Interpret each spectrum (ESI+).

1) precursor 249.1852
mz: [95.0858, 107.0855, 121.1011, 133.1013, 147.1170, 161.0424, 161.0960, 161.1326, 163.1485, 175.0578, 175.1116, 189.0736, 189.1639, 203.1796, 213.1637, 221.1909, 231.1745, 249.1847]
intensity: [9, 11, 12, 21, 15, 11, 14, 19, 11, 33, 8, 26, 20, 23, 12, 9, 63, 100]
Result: The ion is C16H25O2+. Elutes at 9.3 min.
Annotated peaks: 249.1847 C16H25O2+ (precursor) | 231.1745 C16H23O+ | 221.1909 C15H25O+ | 213.1637 C16H21+ | 203.1796 C15H23+ | 189.1639 C14H21+ | 175.1116 C12H15O+ | 163.1485 C12H19+ | 161.1326 C12H17+ | 161.0960 C11H13O+ | 147.1170 C11H15+ | 133.1013 C10H13+ | 121.1011 C9H13+ | 107.0855 C8H11+ | 95.0858 C7H11+

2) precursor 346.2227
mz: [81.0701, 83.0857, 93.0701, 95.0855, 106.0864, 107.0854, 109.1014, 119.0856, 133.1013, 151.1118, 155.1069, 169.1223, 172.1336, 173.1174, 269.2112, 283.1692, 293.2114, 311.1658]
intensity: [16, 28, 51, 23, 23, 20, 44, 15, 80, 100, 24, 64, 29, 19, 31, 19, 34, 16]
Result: The ion is C17H32NO6+. This ion alone may not settle the call. Elutes at 9.3 min.
Annotated peaks: 269.2112 C16H29O3+ | 173.1174 C9H17O3+ | 172.1336 C9H18NO2+ | 169.1223 C10H17O2+ | 155.1069 C9H15O2+ | 151.1118 C10H15O+ | 133.1013 C10H13+ | 119.0856 C9H11+ | 109.1014 C8H13+ | 107.0854 C8H11+ | 106.0864 C4H12NO2+ | 95.0855 C7H11+ | 93.0701 C7H9+ | 83.0857 C6H11+ | 81.0701 C6H9+

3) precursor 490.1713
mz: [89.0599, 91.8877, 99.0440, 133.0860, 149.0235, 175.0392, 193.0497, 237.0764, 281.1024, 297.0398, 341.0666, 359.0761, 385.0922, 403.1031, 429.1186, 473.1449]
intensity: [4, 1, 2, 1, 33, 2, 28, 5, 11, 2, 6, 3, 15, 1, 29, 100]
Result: C24H28NO10+; most likely C24H24O10 as [M+NH4]+. No structure assigned. Likely class: Carboxylic acids and derivatives. Elutes at 9.3 min.
Possible structures for C24H24O10 [M+NH4]+ (probability): O=C1OCCOCCOC(=O)c2ccc(cc2)C(=O)OCCOCCOC(=O)c2ccc1cc2 22% | O=C1OCCOCCOC(=O)c2cccc(c2)C(=O)OCCOCCOC(=O)c2cccc1c2 13% | O=C1OCCOCCOC(=O)c2ccccc2C(=O)OCCOCCOC(=O)c2ccccc21 5% | something else 60%
Annotated peaks: 473.1449 C24H25O10+ | 429.1186 C22H21O9+ | 385.0922 C20H17O8+ | 341.0666 C18H13O7+ | 281.1024 C14H17O6+ | 237.0764 C12H13O5+ | 193.0497 C10H9O4+ | 149.0235 C8H5O3+

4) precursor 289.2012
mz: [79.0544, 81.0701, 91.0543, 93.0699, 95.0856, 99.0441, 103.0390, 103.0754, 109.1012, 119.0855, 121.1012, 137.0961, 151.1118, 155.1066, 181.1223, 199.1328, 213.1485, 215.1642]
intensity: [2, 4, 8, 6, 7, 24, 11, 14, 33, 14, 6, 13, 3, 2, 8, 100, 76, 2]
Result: C15H29O5+; most likely C15H28O5 as [M+H]+. No structure assigned. Elutes at 9.3 min.
Annotated peaks: 213.1485 C12H21O3+ | 199.1328 C11H19O3+ | 137.0961 C9H13O+ | 121.1012 C9H13+ | 119.0855 C9H11+ | 109.1012 C8H13+ | 103.0754 C5H11O2+ | 103.0390 C4H7O3+ | 99.0441 C5H7O2+ | 95.0856 C7H11+ | 93.0699 C7H9+ | 91.0543 C7H7+ | 81.0701 C6H9+

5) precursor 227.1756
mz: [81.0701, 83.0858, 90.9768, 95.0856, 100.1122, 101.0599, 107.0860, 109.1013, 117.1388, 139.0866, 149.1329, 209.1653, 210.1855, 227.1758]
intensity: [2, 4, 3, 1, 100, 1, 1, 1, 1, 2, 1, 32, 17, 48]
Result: The ion is C12H23N2O2+. Elutes at 9.4 min.
Annotated peaks: 227.1758 C12H23N2O2+ (precursor) | 209.1653 C12H21N2O+ | 100.1122 C6H14N+ | 83.0858 C6H11+

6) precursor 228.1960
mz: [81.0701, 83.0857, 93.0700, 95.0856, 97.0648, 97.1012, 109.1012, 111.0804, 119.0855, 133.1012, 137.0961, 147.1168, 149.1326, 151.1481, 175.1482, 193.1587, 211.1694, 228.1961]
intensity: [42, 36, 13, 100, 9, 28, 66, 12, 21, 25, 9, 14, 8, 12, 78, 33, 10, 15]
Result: The ion is C13H26NO2+. Likely class: Fatty Acyls. Elutes at 9.4 min.
Annotated peaks: 228.1961 C13H26NO2+ (precursor) | 211.1694 C13H23O2+ | 193.1587 C13H21O+ | 175.1482 C13H19+ | 151.1481 C11H19+ | 149.1326 C11H17+ | 147.1168 C11H15+ | 133.1012 C10H13+ | 119.0855 C9H11+ | 111.0804 C7H11O+ | 109.1012 C8H13+ | 97.1012 C7H13+ | 97.0648 C6H9O+ | 95.0856 C7H11+ | 93.0700 C7H9+ | 83.0857 C6H11+ | 81.0701 C6H9+

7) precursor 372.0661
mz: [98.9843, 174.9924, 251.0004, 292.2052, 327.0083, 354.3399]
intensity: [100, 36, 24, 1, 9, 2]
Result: No annotation. Elutes at 9.4 min.

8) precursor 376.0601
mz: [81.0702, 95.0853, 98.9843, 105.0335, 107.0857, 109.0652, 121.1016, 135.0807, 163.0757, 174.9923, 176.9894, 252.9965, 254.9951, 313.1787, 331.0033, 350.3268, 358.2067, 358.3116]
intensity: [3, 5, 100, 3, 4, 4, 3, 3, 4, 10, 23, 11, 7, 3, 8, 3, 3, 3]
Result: Not annotated. Elutes at 9.5 min.

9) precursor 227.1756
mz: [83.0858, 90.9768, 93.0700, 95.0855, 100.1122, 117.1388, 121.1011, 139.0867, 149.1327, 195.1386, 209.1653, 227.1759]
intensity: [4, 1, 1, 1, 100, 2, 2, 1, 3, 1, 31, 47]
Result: The ion is C12H23N2O2+. Elutes at 9.6 min.
Annotated peaks: 227.1759 C12H23N2O2+ (precursor) | 209.1653 C12H21N2O+ | 100.1122 C6H14N+ | 83.0858 C6H11+

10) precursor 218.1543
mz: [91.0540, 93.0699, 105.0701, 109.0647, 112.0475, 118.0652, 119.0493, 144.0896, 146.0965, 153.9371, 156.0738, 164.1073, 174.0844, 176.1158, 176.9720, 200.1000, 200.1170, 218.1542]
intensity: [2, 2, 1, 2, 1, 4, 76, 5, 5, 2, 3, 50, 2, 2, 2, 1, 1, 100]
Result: C14H20NO+; most likely C14H19NO as [M+H]+. No structure assigned. Likely class: Benzene and substituted derivatives. Elutes at 9.6 min.
Annotated peaks: 218.1542 C14H20NO+ (precursor) | 164.1073 C10H14NO+ | 146.0965 C10H12N+ | 119.0493 C8H7O+ | 118.0652 C8H8N+

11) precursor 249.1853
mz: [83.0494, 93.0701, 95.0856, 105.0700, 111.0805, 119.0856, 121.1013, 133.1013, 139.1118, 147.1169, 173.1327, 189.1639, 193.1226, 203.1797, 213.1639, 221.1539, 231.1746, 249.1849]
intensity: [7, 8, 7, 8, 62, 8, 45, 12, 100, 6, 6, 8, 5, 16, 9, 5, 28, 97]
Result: The ion is C16H25O2+. Elutes at 9.6 min.
Annotated peaks: 249.1849 C16H25O2+ (precursor) | 231.1746 C16H23O+ | 221.1539 C14H21O2+ | 213.1639 C16H21+ | 203.1797 C15H23+ | 193.1226 C12H17O2+ | 189.1639 C14H21+ | 173.1327 C13H17+ | 147.1169 C11H15+ | 139.1118 C9H15O+ | 133.1013 C10H13+ | 121.1013 C9H13+ | 119.0856 C9H11+ | 111.0805 C7H11O+ | 105.0700 C8H9+ | 95.0856 C7H11+ | 93.0701 C7H9+ | 83.0494 C5H7O+

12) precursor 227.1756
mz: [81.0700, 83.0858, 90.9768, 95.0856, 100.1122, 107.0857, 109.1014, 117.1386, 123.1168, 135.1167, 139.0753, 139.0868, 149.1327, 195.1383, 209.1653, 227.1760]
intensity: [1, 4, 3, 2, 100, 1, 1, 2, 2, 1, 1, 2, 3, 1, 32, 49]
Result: The ion is C12H23N2O2+. Elutes at 9.7 min.
Annotated peaks: 227.1760 C12H23N2O2+ (precursor) | 209.1653 C12H21N2O+ | 100.1122 C6H14N+ | 83.0858 C6H11+

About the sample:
Source given for the study: environmental samples
Instrument: Q Exactive
Study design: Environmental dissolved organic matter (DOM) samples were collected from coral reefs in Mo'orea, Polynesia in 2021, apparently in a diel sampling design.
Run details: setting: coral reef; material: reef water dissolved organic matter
Project: Moorea2021 Diel PearlJam Recharge
